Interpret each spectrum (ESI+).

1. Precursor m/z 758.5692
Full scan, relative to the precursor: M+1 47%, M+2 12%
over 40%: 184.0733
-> Lipid PC 34:2 (C42H80NO8P, [M+H]+); chains and positions are not fixed. Estimated probability 0.99. RT = 11.5 min Energy setting: 30.
Fragment ions: m/z 184.0733 C5H15NO4P+

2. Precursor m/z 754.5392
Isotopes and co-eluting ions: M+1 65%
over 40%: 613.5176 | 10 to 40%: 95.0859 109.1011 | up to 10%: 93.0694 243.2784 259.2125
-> Level 3: PE 37:4 | C42H76NO8P | [M+H]+. Sum composition; the individual chains are not resolved. RT = 11.6 min Energy setting: 30.
Fragment ions: m/z 613.5176 C40H69O4+; m/z 109.1011 C8H13+; m/z 95.0859 C7H11+; m/z 93.0694 C7H9+

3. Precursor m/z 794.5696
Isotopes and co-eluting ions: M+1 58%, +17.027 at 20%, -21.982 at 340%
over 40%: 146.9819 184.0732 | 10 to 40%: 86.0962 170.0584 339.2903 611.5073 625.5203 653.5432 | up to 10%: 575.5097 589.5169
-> Composition C45H81NO8P+; not identified further. Likely class: Glycerophospholipids. Estimated probability 0.99. RT = 11.6 min Energy setting: 30.
Fragment ions: m/z 625.5203 C44H67NO+•; m/z 589.5169 C38H69O4+; m/z 184.0732 C5H15NO4P+; m/z 86.0962 C5H12N+

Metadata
MS platform: Thermo Orbitrap ID-X Tribrid
Study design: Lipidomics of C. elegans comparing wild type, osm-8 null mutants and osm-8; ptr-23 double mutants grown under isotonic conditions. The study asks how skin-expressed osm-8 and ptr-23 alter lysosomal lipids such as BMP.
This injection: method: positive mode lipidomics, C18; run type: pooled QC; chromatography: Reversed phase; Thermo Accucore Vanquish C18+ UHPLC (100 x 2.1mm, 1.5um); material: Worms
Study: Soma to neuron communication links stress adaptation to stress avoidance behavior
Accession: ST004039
